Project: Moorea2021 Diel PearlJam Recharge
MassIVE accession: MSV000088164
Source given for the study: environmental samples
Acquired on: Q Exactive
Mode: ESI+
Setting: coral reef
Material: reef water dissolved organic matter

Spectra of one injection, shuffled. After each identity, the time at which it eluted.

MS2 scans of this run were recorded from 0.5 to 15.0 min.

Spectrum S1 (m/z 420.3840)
138.1278=100 <C9H16N+>
156.1386=60 <C9H18NO+>
139.1119=23 <C9H15O+>
95.0856=6 <C7H11+>
Spectrum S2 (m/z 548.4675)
112.0758=100 <C6H10NO+>
284.2223=79 <C16H30NO3+>
266.2117=13 <C16H28NO2+>
84.0811=5 <C5H10N+>
Spectrum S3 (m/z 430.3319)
154.1228=100 <C9H16NO+>
248.1647=35 <C15H22NO2+>
109.1013=12 <C8H13+>
Spectrum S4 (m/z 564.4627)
112.0758=100 <C6H10NO+>
300.2173=34 <C16H30NO4+>
282.2067=22 <C16H28NO3+>
Spectrum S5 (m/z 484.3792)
126.0915=100 <C7H12NO+>
220.1337=20 <C13H18NO2+>
98.0966=13 <C6H12N+>
83.0858=10 <C6H11+>
81.0702=9 <C6H9+>
82.0654=5 <C5H8N+>
Spectrum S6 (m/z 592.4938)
112.0758=100 <C6H10NO+>
328.2485=35 <C18H34NO4+>
310.2377=26 <C18H32NO3+>
Spectrum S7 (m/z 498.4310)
93.0700=100 <C7H9+>
201.1639=45 <C15H21+>
161.1327=38 <C12H17+>
145.1013=22 <C11H13+>
159.1172=13 <C12H15+>
91.0543=13 <C7H7+>
173.1325=11 <C13H17+>
236.2008=10 <C15H26NO+>
219.1750=9 <C15H23O+>
95.0855=7 <C7H11+>
498.4289=6 <C33H56NO2+ (precursor)>
95.0492=6 <C6H7O+>
81.0700=5 <C6H9+>
105.0701=5 <C8H9+>
Spectrum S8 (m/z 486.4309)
187.1483=100 <C14H19+>
222.1855=70 <C14H24NO+>
110.0966=54 <C7H12N+>
145.1013=32 <C11H13+>
161.1326=28 <C12H17+>
486.4303=21 <C32H56NO2+ (precursor)>
131.0858=19 <C10H11+>
205.1590=16 <C14H21O+>
95.0856=14 <C7H11+>
204.1752=12 <C14H22N+>
93.0701=12 <C7H9+>
105.0703=11 <C8H9+>
282.2791=11 <C18H36NO+>
81.0702=10 <C6H9+>
Spectrum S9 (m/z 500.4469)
93.0700=100 <C7H9+>
161.1328=46 <C12H17+>
201.1638=45 <C15H21+>
145.1015=26 <C11H13+>
236.2014=16 <C15H26NO+>
91.0544=15 <C7H7+>
159.1167=15 <C12H15+>
219.1751=15 <C15H23O+>
110.0964=14 <C7H12N+>
119.0857=12 <C9H11+>
282.2792=10 <C18H36NO+>
105.0701=10 <C8H9+>
500.4484=6 <C33H58NO2+ (precursor)>
95.0856=6 <C7H11+>
Spectrum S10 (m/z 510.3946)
154.1227=100 <C9H16NO+>
248.1648=49 <C15H22NO2+>
510.3945=28 <C33H52NO3+ (precursor)>
416.3526=22 <C27H46NO2+ (loss of C6H6O)>
109.1016=17 <C8H13+>
398.3441=10
95.0855=7 <C7H11+>
137.0964=6 <C9H13O+>
156.1383=6 <C9H18NO+>
81.0699=6 <C6H9+>
119.0854=5 <C9H11+>
357.2905=4
Spectrum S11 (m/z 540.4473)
89.0599=100
133.0860=59
196.1697=24 <C12H22NO+>
327.2028=18
85.1013=13 <C6H13+>
523.4205=11 <C28H59O8+ (loss of NH3)>
177.1123=9
213.1966=8
477.4406=6
329.3014=5
97.1013=4 <C7H13+>
285.2797=4 <C18H37O2+>
83.0860=4 <C6H11+>

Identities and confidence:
S1 (420.3840): Composition C27H50NO2+; not identified further. Retention 12.3 min.
S2 (548.4675): Composition C34H62NO4+; not identified further. Retention 12.5 min.
S3 (430.3319): Ion C27H44NO3+, likely [M+H]+ of C27H43NO3; structure open. Retention 11.4 min.
S4 (564.4627): Composition C34H62NO5+; not identified further. Retention 12.0 min.
S5 (484.3792): Best ion formula, uncertain: C31H50NO3+. Retention 12.1 min.
S6 (592.4938): Best ion formula, uncertain: C36H66NO5+. Retention 12.5 min.
S7 (498.4310): Composition C33H56NO2+; not identified further. Retention 12.1 min.
S8 (486.4309): Composition C32H56NO2+; not identified further. Retention 12.6 min.
S9 (500.4469): Composition C33H58NO2+; not identified further. Retention 12.2 min.
S10 (510.3946): Composition C33H52NO3+; not identified further. Retention 11.6 min.
S11 (540.4473): Composition C28H62NO8+; not identified further. Retention 11.4 min.
